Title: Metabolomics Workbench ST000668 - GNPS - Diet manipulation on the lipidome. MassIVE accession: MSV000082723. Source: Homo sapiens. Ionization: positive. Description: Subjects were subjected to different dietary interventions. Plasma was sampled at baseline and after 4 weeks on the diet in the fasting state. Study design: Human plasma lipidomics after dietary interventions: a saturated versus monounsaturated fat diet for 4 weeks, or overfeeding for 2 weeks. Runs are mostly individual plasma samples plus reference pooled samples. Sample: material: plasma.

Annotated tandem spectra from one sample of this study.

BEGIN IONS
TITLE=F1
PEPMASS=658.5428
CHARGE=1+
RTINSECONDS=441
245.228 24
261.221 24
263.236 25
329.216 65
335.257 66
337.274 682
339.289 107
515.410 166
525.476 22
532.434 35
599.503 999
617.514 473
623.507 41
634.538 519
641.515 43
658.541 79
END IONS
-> Ion formula C41H72NO5+; adduct and structure open. Likely class: Glycerolipids.
Fragment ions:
- 335.257 = C21H35O3+
- 337.274 = C21H37O3+
- 339.289 = C21H39O3+
- 515.410 = C33H55O4+
- 599.503 = C39H67O4+ loss of C2H5NO
- 617.514 = C39H69O5+ loss of C2H3N
- 623.507 = C41H67O4+ loss of H2O + NH3
- 641.515 = C41H69O5+ loss of NH3
- 658.541 = C41H72NO5+ (precursor)

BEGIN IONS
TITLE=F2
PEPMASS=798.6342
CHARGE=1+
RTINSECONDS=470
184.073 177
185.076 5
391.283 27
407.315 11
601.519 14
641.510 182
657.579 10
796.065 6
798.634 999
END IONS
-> [M+H]+ of PC O-38:3, C46H88NO7P (rule-based lipid annotation).
Fragment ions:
- 184.073 = C5H15NO4P+
- 391.283 = C24H39O4+
- 407.315 = C25H43O4+
- 601.519 = C39H69O4+
- 657.579 = C43H77O4+
- 798.634 = C46H89NO7P+ (precursor)

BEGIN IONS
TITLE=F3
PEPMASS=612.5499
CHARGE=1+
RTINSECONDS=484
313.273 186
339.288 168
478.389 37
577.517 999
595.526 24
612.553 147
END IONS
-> Ion C37H74NO5+, likely [M+NH4]+ of C37H70O5; structure open. Likely class: Glycerolipids.
Fragment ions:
- 313.273 = C19H37O3+
- 339.288 = C21H39O3+
- 577.517 = C37H69O4+ loss of H2O + NH3
- 612.553 = C37H74NO5+ (precursor)

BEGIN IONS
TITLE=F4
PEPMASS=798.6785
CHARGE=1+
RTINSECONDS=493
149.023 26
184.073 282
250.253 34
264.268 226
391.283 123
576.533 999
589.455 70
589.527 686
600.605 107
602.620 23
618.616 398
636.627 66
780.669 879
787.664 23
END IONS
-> [M+H]+ of HexCer 41:1;O2, C47H91NO8.
Fragment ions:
- 264.268 = C18H34N+
- 391.283 = C24H39O4+
- 576.533 = C37H70NO3+
- 600.605 = C41H78NO+
- 618.616 = C41H80NO2+
- 636.627 = C41H82NO3+
- 780.669 = C47H90NO7+ loss of H2O

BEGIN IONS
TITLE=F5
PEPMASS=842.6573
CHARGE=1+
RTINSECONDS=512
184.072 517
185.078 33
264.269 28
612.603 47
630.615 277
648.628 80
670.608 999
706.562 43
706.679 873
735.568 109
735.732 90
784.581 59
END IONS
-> Lipid: PC 40:2 (C48H92NO8P, [M+H]+).
Fragment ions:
- 184.072 = C5H15NO4P+
- 612.603 = C42H78NO+
- 648.628 = C42H82NO3+
- 670.608 = C44H80NO3+
- 784.581 = C44H83NO8P+ loss of C4H10

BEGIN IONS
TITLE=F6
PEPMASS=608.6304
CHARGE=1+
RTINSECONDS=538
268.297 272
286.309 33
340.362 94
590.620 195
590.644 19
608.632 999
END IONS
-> Ion C40H82NO2+, likely [M+H]+ of C40H81NO2; structure open. Likely class: Fatty Acyls.
Chance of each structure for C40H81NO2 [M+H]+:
- N-[(2S,3R)-3-hydroxyoctadecan-2-yl]docosanamide, CCCCCCCCCCCCCCCCCCCCCC(=O)NC(C)C(O)CCCCCCCCCCCCCCC 0.30
- CCCCCCCCCCCCCCCCCCCCCC(=O)NC(CO)CCCCCCCCCCCCCCCC (in silico) 0.05
- something else 0.65
Fragment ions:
- 268.297 = C18H38N+
- 286.309 = C18H40NO+
- 590.620 = C40H80NO+ loss of H2O
- 608.632 = C40H82NO2+ (precursor)

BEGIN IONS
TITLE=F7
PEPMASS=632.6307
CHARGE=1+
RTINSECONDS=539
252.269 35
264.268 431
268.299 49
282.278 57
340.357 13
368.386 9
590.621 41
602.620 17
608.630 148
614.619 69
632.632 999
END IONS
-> Ion formula C42H82NO2+; adduct and structure open. Likely class: Sphingolipids.
Fragment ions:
- 252.269 = C17H34N+
- 264.268 = C18H34N+
- 268.299 = C18H38N+
- 282.278 = C18H36NO+
- 590.621 = C40H80NO+ loss of C2H2O
- 614.619 = C42H80NO+ loss of H2O
- 632.632 = C42H82NO2+ (precursor)

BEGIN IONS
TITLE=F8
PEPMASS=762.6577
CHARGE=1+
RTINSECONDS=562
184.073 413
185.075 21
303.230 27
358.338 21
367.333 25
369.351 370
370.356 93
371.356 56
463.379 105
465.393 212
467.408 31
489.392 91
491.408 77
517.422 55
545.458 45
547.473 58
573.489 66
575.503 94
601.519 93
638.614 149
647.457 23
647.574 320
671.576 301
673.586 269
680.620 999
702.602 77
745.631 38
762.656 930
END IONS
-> Formula only (level 4): ion C47H88NO6+; adduct uncertain.
Fragment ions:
- 369.351 = C27H45+
- 463.379 = C29H51O4+
- 465.393 = C29H53O4+
- 489.392 = C31H53O4+
- 491.408 = C31H55O4+
- 517.422 = C33H57O4+
- 545.458 = C35H61O4+
- 547.473 = C35H63O4+
- 573.489 = C37H65O4+
- 575.503 = C37H67O4+
- 601.519 = C39H69O4+
- 647.574 = C45H75O2+
- 673.586 = C47H77O2+ loss of H11NO4
- 680.620 = C42H82NO5+ loss of C5H6O
- 702.602 = C44H80NO5+ loss of C3H8O
- 762.656 = C47H88NO6+ (precursor)

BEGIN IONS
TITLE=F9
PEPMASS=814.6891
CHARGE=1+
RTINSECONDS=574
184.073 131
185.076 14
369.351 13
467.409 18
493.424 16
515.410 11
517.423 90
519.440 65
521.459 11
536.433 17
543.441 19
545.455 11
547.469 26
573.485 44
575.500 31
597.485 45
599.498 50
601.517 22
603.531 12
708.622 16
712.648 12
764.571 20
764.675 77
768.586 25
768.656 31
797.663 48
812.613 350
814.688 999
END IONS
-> Precursor ion composition C51H92NO6+; no structure assigned.
Fragment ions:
- 467.409 = C29H55O4+
- 493.424 = C31H57O4+
- 517.423 = C33H57O4+
- 519.440 = C33H59O4+
- 536.433 = C32H58NO5+
- 543.441 = C35H59O4+
- 547.469 = C35H63O4+
- 573.485 = C37H65O4+
- 575.500 = C37H67O4+
- 597.485 = C39H65O4+
- 599.498 = C39H67O4+
- 601.517 = C39H69O4+
- 708.622 = C47H82NO3+
- 764.675 = C47H90NO6+ loss of C4H2
- 797.663 = C51H89O6+ loss of NH3
- 814.688 = C51H92NO6+ (precursor)

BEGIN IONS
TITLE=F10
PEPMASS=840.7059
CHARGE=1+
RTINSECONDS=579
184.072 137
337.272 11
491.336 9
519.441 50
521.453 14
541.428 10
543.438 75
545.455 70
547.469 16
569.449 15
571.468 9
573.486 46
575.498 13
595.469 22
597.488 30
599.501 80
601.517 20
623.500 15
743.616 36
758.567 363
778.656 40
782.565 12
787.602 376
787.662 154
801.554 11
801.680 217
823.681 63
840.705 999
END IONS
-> The ion is best explained as C53H94NO6+.
Fragment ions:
- 519.441 = C33H59O4+
- 543.438 = C35H59O4+
- 545.455 = C35H61O4+
- 547.469 = C35H63O4+
- 573.486 = C37H65O4+
- 595.469 = C39H63O4+
- 597.488 = C39H65O4+
- 599.501 = C39H67O4+
- 601.517 = C39H69O4+
- 743.616 = C47H83O6+ loss of C6H11N
- 787.662 = C53H87O4+ loss of 2 H2O + NH3
- 823.681 = C53H91O6+ loss of NH3
- 840.705 = C53H94NO6+ (precursor)

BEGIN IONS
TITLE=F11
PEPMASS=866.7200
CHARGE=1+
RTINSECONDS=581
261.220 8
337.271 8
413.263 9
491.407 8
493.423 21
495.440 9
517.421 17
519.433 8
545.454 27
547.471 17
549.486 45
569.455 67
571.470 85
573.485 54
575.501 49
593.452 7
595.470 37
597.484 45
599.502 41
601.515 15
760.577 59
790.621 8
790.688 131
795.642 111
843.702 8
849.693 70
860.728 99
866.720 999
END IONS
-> Ion formula C55H96NO6+; adduct and structure open. Likely class: Glycerolipids.
Fragment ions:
- 261.220 = C18H29O+
- 337.271 = C21H37O3+
- 491.407 = C31H55O4+
- 493.423 = C31H57O4+
- 495.440 = C31H59O4+
- 517.421 = C33H57O4+
- 545.454 = C35H61O4+
- 547.471 = C35H63O4+
- 549.486 = C35H65O4+
- 569.455 = C37H61O4+
- 571.470 = C37H63O4+
- 573.485 = C37H65O4+
- 575.501 = C37H67O4+
- 593.452 = C39H61O4+
- 595.470 = C39H63O4+
- 597.484 = C39H65O4+
- 599.502 = C39H67O4+
- 601.515 = C39H69O4+
- 790.688 = C49H92NO6+ loss of C6H4
- 795.642 = C51H87O6+ loss of C4H9N
- 849.693 = C55H93O6+ loss of NH3
- 866.720 = C55H96NO6+ (precursor)

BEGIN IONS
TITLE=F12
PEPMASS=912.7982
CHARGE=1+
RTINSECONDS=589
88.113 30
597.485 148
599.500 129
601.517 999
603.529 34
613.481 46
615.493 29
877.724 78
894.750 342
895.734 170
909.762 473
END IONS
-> Ion C58H106NO6+, likely [M+NH4]+ of C58H102O6; structure open. Likely class: Glycerolipids.
Fragment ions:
- 597.485 = C39H65O4+
- 599.500 = C39H67O4+
- 601.517 = C39H69O4+
- 613.481 = C39H65O5+

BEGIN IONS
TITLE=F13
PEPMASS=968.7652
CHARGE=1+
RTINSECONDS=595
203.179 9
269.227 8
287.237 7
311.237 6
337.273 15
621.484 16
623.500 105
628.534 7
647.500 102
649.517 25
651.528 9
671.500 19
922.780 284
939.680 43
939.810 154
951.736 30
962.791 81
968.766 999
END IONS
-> triacylglycerol; TG 60:12; C63H98O6; [M+NH4]+. Sum composition; the individual chains are not resolved.
Fragment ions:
- 337.273 = C21H37O3+
- 621.484 = C41H65O4+
- 623.500 = C41H67O4+
- 647.500 = C43H67O4+
- 649.517 = C43H69O4+
- 671.500 = C45H67O4+
- 951.736 = C63H99O6+ loss of NH3
- 968.766 = C63H102NO6+ (precursor)

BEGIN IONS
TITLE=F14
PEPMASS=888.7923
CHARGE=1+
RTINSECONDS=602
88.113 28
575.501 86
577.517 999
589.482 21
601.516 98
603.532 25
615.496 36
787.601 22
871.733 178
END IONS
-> Ion C56H106NO6+, likely [M+NH4]+ of C56H102O6; structure open.
Fragment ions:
- 575.501 = C37H67O4+
- 577.517 = C37H69O4+
- 601.516 = C39H69O4+

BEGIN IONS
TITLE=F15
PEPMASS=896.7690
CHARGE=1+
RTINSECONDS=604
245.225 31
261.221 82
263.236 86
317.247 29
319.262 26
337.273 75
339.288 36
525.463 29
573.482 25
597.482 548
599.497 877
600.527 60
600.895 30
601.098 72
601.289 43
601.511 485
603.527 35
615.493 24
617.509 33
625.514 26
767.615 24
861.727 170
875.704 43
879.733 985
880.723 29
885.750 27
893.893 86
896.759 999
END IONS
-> The ion is best explained as C57H102NO6+.
Fragment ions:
- 261.221 = C18H29O+
- 263.236 = C18H31O+
- 337.273 = C21H37O3+
- 597.482 = C39H65O4+
- 861.727 = C57H97O5+ loss of H2O + NH3
- 896.759 = C57H102NO6+ (precursor)

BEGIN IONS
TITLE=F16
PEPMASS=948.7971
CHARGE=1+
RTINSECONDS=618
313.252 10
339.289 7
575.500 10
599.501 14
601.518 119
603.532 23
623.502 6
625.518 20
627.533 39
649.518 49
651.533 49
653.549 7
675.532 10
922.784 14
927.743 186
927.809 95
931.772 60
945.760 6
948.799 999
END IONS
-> Level 3: TG 58:8 | C61H102O6 | [M+NH4]+.
Fragment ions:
- 313.252 = C22H33O+
- 575.500 = C37H67O4+
- 599.501 = C39H67O4+
- 601.518 = C39H69O4+
- 603.532 = C39H71O4+
- 625.518 = C41H69O4+
- 627.533 = C41H71O4+
- 649.518 = C43H69O4+
- 651.533 = C43H71O4+
- 675.532 = C45H71O4+
- 922.784 = C59H104NO6+ loss of C2H2
- 931.772 = C61H103O6+ loss of NH3
- 948.799 = C61H106NO6+ (precursor)

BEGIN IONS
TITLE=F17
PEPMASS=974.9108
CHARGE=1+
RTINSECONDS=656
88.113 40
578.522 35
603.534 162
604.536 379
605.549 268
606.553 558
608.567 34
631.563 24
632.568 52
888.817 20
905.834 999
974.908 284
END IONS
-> Ion formula C62H120NO6+; adduct and structure open. Likely class: Glycerolipids.
Fragment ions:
- 603.534 = C39H71O4+
- 605.549 = C39H73O4+
- 974.908 = C62H120NO6+ (precursor)

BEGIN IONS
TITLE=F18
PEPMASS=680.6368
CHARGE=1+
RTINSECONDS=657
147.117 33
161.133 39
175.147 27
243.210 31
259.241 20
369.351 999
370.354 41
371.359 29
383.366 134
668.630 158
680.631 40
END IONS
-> cholesteryl ester; CE 19:2; C46H78O2; [M+NH4]+.
Fragment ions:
- 369.351 = C27H45+
- 383.366 = C28H47+
- 680.631 = C46H82NO2+ (precursor)

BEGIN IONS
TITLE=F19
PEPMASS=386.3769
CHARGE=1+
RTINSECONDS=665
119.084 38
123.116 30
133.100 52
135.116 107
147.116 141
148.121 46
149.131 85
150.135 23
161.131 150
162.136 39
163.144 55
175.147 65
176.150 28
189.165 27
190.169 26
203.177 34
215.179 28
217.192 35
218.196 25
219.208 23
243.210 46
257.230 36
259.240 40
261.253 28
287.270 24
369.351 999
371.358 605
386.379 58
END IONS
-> Ion formula C27H48N+; adduct and structure open. Likely class: Steroids and steroid derivatives.
Fragment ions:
- 133.100 = C10H13+
- 135.116 = C10H15+
- 147.116 = C11H15+
- 149.131 = C11H17+
- 161.131 = C12H17+
- 175.147 = C13H19+
- 243.210 = C18H27+
- 369.351 = C27H45+ loss of NH3
- 386.379 = C27H48N+ (precursor)

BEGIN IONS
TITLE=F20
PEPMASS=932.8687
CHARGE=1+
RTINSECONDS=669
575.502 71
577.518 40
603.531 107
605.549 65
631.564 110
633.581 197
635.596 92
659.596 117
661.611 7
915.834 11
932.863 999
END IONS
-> Ion formula probably C59H114NO6+.
Fragment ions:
- 575.502 = C37H67O4+
- 577.518 = C37H69O4+
- 603.531 = C39H71O4+
- 605.549 = C39H73O4+
- 631.564 = C41H75O4+
- 633.581 = C41H77O4+
- 635.596 = C41H79O4+
- 659.596 = C43H79O4+
- 915.834 = C59H111O6+ loss of NH3
- 932.863 = C59H114NO6+ (precursor)

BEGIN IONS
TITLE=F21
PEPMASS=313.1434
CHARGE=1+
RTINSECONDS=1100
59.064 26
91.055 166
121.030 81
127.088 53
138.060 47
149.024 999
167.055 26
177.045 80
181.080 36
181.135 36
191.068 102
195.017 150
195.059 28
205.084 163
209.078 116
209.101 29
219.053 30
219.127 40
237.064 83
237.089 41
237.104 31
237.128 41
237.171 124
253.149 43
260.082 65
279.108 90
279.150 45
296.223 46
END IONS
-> Ion C19H21O4+, likely [M+H]+ of C19H20O4; structure open. Likely class: Benzene and substituted derivatives.
Chance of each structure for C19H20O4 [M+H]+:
- Benzyl butyl phthalate, CCCCOC(=O)c1ccccc1C(=O)OCc1ccccc1 0.11
- something else 0.89
Fragment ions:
- 91.055 = C7H7+
- 149.024 = C8H5O3+
- 205.084 = C12H13O3+
- 237.089 = C16H13O2+ loss of C3H8O2
- 237.128 = C17H17O+ loss of C2H4O3
